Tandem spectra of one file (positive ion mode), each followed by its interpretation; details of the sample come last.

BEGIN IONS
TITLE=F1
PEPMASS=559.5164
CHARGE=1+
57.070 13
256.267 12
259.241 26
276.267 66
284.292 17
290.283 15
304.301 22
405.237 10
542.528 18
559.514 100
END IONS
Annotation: C34H68N2NaO2+; most likely C34H68N2O2 as [M+Na]+. No structure assigned. Another ion of the same compound would help confirm this. (p = 0.92). RT = 12.6 min.
Fragment ions: 559.514 C34H68N2NaO2+ precursor | 304.301 C21H38N+ | 276.267 C17H35NNa+ | 57.070 C4H9+

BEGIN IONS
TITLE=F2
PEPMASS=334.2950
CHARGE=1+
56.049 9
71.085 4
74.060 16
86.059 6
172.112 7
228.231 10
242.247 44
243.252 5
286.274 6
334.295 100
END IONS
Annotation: Tentative composition C18H40NO4+. (p = 0.81). RT = 14.1 min.
Ranked candidates for C18H39NO4 [M+H]+: 3-[2,3-dihydroxypropyl(dodecyl)amino]propane-1,2-diol, CCCCCCCCCCCCN(CC(O)CO)CC(O)CO, p=13% | other, p=87%
Fragment ions: 334.295 C18H40NO4+ precursor | 286.274 C17H36NO2+ loss of CH4O2 | 242.247 C15H32NO+ loss of C3H8O3 | 228.231 C14H30NO+ | 86.059 C4H8NO+ | 74.060 C3H8NO+ | 71.085 C5H11+ | 56.049 C3H6N+

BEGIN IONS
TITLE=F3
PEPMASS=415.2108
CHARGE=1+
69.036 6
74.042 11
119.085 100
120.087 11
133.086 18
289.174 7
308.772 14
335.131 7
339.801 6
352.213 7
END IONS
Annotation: The ion is C24H31O6+. (p = 0.93). RT = 15.2 min.
Ranked candidates for C24H30O6 [M+H]+: Austinoneol, C=C1C2(C)CC3=C(C)C4(C=CC(=O)OC4(C)C)CCC3(C)C1(C(=O)OC)C(=O)C2O, p=15% | other, p=85%
Fragment ions: 119.085 C9H11+

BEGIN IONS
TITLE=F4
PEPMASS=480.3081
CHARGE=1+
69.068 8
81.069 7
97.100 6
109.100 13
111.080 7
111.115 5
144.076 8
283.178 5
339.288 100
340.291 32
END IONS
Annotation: lysophosphatidylethanolamine; LPE 18:1; C23H46NO7P; [M+H]+. The chain is known only by its carbons and double bonds. RT = 2.5 min.
Fragment ions: 339.288 C21H39O3+ | 111.080 C7H11O+

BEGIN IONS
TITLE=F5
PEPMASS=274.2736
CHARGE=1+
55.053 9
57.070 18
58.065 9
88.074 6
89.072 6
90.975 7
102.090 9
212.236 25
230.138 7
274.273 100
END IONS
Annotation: The ion is C16H36NO2+. (p = 1.00). RT = 6.0 min.
Ranked candidates: Palmitic acid, CCCCCCCCCCCCCCCC(=O)O as [M+NH4]+, p=30% | Lauryldiethanolamine, CCCCCCCCCCCCN(CCO)CCO as [M+H]+, p=12% | 2-[2-(dodecylamino)ethoxy]ethanol, CCCCCCCCCCCCNCCOCCO as [M+H]+, p=7% | other, p=51%
Fragment ions: 274.273 C16H36NO2+ precursor | 212.236 C14H30N+ loss of C2H6O2 | 102.090 C5H12NO+ | 58.065 C3H8N+ | 57.070 C4H9+ | 55.053 C4H7+

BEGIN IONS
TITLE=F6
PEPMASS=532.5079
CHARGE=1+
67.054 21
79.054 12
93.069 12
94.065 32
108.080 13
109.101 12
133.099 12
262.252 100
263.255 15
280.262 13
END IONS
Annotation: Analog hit: Cer 35:1;O2 | [M+H-H2O]+ | delta -2.0157 | -H2. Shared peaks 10, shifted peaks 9. Ion formula C35H66NO2+. Treat the relationship as a lead only. RT = 11.3 min.
Fragment ions: 280.262 C18H34NO+ | 262.252 C18H32N+ | 109.101 C8H13+ | 94.065 C6H8N+ | 93.069 C7H9+ | 79.054 C6H7+

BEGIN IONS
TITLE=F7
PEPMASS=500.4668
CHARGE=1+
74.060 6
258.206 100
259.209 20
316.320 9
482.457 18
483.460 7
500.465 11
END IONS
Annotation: C30H62NO4+; most likely C30H61NO4 as [M+H]+. No structure assigned. (p = 0.92). RT = 8.2 min.
Fragment ions: 500.465 C30H62NO4+ precursor | 482.457 C30H60NO3+ loss of H2O | 316.320 C19H42NO2+ | 258.206 C14H28NO3+ | 74.060 C3H8NO+

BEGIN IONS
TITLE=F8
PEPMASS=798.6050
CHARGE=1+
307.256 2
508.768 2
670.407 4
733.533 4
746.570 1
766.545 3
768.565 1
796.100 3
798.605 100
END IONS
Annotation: Unassigned. RT = 10.9 min

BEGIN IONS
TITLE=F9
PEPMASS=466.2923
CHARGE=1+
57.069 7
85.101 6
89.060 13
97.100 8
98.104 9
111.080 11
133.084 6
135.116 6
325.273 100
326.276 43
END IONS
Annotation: Lipid: LPE 17:1 (C22H44NO7P, [M+H]+). Double-bond position and branching are not determined. RT = 1.8 min.
Fragment ions: 325.273 C20H37O3+ | 135.116 C10H15+ | 111.080 C7H11O+ | 89.060 C4H9O2+ | 85.101 C6H13+ | 57.069 C4H9+

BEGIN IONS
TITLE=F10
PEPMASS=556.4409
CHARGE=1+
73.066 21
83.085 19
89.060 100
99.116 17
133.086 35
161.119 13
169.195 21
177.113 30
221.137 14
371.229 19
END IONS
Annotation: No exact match. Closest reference: Polidocanol, CCCCCCCCCCCCOCCOCCOCCOCCOCCOCCOCCOCCOCCO ([M+NH4]+ 600.4681), shifted by -44.0262 (-C2H4O). 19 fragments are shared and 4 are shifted. Ion C28H62NO9+, neutral C28H58O9. The link is tentative. RT = 4.7 min.
Fragment ions: 371.229 C16H35O9+ | 221.137 C10H21O5+ | 177.113 C8H17O4+ | 169.195 C12H25+ | 133.086 C6H13O3+ | 99.116 C7H15+ | 89.060 C4H9O2+ | 83.085 C6H11+ | 73.066 C4H9O+

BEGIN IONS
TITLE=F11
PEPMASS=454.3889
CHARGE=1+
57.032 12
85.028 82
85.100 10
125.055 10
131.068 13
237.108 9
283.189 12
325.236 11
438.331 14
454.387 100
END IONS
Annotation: Level 3: CAR 20:1 | C27H51NO4 | [M+H]+. The chain is known only by its carbons and double bonds. RT = 4.8 min.
Fragment ions: 454.387 C27H52NO4+ precursor | 325.236 C19H33O4+ | 283.189 C16H27O4+ | 85.100 C6H13+ | 85.028 C4H5O2+

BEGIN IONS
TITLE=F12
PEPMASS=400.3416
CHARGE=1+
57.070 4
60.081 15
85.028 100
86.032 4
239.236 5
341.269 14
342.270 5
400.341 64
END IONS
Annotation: The ion is C23H46NO4+. Likely class: Fatty Acyls. (p = 1.00). RT = 3.0 min.
Fragment ions: 400.341 C23H46NO4+ precursor | 341.269 C20H37O4+ loss of C3H9N | 239.236 C16H31O+ | 85.028 C4H5O2+ | 60.081 C3H10N+

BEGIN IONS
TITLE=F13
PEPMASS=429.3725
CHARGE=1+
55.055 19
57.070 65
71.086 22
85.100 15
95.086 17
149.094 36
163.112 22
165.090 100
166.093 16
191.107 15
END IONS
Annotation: The ion is C29H49O2+. Likely class: Prenol lipids. (p = 0.97). RT = 10.2 min.
Ranked candidates for C29H48O2 [M+H]+: Cc1c(C)c2c(c(C)c1O)C=CC(C)(CCCC(C)CCCC(C)CCCC(C)C)O2, p=37% | CC(=CCC1=C(C)C(=O)C(C)=C(C)C1=O)CCCC(C)CCCC(C)CCCC(C)C, p=5% | other, p=58%
Fragment ions: 191.107 C12H15O2+ | 165.090 C10H13O2+ | 163.112 C11H15O+ | 95.086 C7H11+ | 85.100 C6H13+ | 71.086 C5H11+ | 57.070 C4H9+ | 55.055 C4H7+

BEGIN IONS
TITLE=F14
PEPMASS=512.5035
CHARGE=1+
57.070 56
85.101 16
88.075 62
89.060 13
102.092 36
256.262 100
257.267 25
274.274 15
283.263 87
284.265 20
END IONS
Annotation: The ion is C32H66NO3+. Likely class: Fatty Acyls. (p = 0.99). RT = 7.5 min.
Fragment ions: 283.263 C18H35O2+ | 274.274 C16H36NO2+ | 256.262 C16H34NO+ | 85.101 C6H13+ | 57.070 C4H9+

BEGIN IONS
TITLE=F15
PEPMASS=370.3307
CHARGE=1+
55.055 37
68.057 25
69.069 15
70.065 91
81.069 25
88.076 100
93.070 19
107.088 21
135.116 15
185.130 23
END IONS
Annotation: The ion is C22H44NO3+. (p = 1.00). RT = 3.1 min.
Fragment ions: 135.116 C10H15+ | 93.070 C7H9+ | 88.076 C4H10NO+ | 70.065 C4H8N+ | 69.069 C5H9+ | 55.055 C4H7+

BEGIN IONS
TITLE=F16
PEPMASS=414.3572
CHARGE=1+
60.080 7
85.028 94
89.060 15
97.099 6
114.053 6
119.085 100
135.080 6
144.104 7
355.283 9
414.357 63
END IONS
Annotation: CAR 17:0, C24H47NO4, [M+H]+; acylcarnitine by its class-specific fragments. Branching and the place of the chain on the backbone are not determined. RT = 3.9 min.
Fragment ions: 414.357 C24H48NO4+ precursor | 355.283 C21H39O4+ loss of C3H9N | 135.080 C9H11O+ | 119.085 C9H11+ | 85.028 C4H5O2+ | 60.080 C3H10N+

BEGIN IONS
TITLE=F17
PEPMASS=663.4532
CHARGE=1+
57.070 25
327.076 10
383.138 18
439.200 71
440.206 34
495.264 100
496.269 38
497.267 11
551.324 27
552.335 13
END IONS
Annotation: Unassigned. RT = 11.9 min

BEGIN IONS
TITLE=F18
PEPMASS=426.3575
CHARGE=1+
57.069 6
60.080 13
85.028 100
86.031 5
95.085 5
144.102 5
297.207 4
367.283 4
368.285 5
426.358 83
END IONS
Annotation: The ion is C25H48NO4+. Likely class: Fatty Acyls. (p = 1.00). RT = 3.4 min.
Fragment ions: 426.358 C25H48NO4+ precursor | 144.102 C7H14NO2+ | 95.085 C7H11+ | 85.028 C4H5O2+ | 60.080 C3H10N+ | 57.069 C4H9+

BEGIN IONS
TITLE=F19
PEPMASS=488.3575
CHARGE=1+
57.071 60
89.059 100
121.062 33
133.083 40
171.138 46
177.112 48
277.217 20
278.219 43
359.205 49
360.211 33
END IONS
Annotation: The ion is C26H50NO7+. (p = 0.98). RT = 3.3 min.
Fragment ions: 359.205 C18H31O7+ | 171.138 C10H19O2+ | 57.071 C4H9+

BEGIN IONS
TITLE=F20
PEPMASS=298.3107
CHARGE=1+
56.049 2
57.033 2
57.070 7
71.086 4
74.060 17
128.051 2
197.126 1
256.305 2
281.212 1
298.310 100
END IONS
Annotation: C19H40NO+; most likely C19H39NO as [M+H]+. No structure assigned. (p = 0.94). RT = 8.2 min.
Ranked candidates for C19H39NO [M+H]+: N-hexadecyl-N-methylacetamide, CCCCCCCCCCCCCCCCN(C)C(C)=O, p=18% | other, p=82%
Fragment ions: 298.310 C19H40NO+ precursor | 74.060 C3H8NO+ | 71.086 C5H11+ | 57.070 C4H9+ | 57.033 C3H5O+ | 56.049 C3H6N+

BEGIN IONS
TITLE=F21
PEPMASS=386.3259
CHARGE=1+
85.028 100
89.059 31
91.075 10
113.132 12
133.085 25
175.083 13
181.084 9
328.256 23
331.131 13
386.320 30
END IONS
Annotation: The ion is C22H44NO4+. Likely class: Fatty Acyls. (p = 0.96). RT = 2.0 min.
Fragment ions: 113.132 C8H17+ | 91.075 C4H11O2+ | 85.028 C4H5O2+

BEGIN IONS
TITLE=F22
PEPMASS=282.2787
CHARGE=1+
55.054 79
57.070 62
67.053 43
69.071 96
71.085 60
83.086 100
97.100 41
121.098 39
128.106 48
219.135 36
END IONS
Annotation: The ion is C18H36NO+. (p = 1.00). RT = 6.5 min.
Fragment ions: 128.106 C7H14NO+ | 97.100 C7H13+ | 83.086 C6H11+ | 71.085 C5H11+ | 67.053 C5H7+ | 57.070 C4H9+ | 55.054 C4H7+

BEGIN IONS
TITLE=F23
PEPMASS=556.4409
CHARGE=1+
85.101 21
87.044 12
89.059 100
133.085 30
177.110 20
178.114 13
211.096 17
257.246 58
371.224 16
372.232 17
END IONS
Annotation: C28H62NO9+; most likely C28H58O9 as [M+NH4]+. No structure assigned. Likely class: Organooxygen compounds. (p = 0.91). RT = 3.6 min.
Ranked candidates for C28H58O9 [M+NH4]+: Octaethylene glycol monododecyl ether, CCCCCCCCCCCCOCCOCCOCCOCCOCCOCCOCCOCCO, p=50% | CCCCCCOCCOCCOCCOCCOCCOCCOCCOCCOCCCCCC, p=8% | other, p=42%
Fragment ions: 257.246 C16H33O2+ | 211.096 C11H15O4+ | 133.085 C6H13O3+ | 89.059 C4H9O2+ | 87.044 C4H7O2+ | 85.101 C6H13+

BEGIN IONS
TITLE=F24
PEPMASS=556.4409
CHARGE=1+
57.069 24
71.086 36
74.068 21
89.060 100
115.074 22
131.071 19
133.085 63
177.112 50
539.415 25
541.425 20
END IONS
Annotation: C28H62NO9+; most likely C28H58O9 as [M+NH4]+. No structure assigned. Likely class: Organooxygen compounds. (p = 1.00). RT = 4.2 min.
Ranked candidates for C28H58O9 [M+NH4]+: Octaethylene glycol monododecyl ether, CCCCCCCCCCCCOCCOCCOCCOCCOCCOCCOCCOCCO, p=50% | CCCCCCOCCOCCOCCOCCOCCOCCOCCOCCOCCCCCC, p=3% | other, p=47%
Fragment ions: 539.415 C28H59O9+ loss of NH3 | 177.112 C8H17O4+ | 133.085 C6H13O3+ | 131.071 C6H11O3+ | 89.060 C4H9O2+ | 71.086 C5H11+ | 57.069 C4H9+

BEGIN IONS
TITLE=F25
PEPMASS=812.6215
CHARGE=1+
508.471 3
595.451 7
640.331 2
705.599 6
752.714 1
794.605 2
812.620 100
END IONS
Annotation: No confident match or formula. RT = 11.9 min

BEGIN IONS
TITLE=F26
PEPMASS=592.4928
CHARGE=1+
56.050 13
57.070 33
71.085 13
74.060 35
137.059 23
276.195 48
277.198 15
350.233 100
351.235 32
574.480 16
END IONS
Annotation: Level 4: C36H65NO5 | [M+H]+. RT = 9.8 min.
Fragment ions: 574.480 C36H64NO4+ loss of H2O | 350.233 C20H32NO4+ | 276.195 C17H26NO2+ | 137.059 C8H9O2+ | 74.060 C3H8NO+ | 71.085 C5H11+ | 57.070 C4H9+ | 56.050 C3H6N+

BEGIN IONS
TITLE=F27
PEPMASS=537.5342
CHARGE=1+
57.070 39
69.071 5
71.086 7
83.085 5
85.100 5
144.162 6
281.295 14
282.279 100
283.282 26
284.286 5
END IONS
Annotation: The ion is C34H69N2O2+. (p = 1.00). RT = 12.8 min.
Fragment ions: 282.279 C18H36NO+ | 281.295 C18H37N2+ | 85.100 C6H13+ | 83.085 C6H11+ | 71.086 C5H11+ | 69.071 C5H9+ | 57.070 C4H9+

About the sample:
Sample origin: Tunicata
MS platform: 6545 Q-TOF LC/MS
Preparation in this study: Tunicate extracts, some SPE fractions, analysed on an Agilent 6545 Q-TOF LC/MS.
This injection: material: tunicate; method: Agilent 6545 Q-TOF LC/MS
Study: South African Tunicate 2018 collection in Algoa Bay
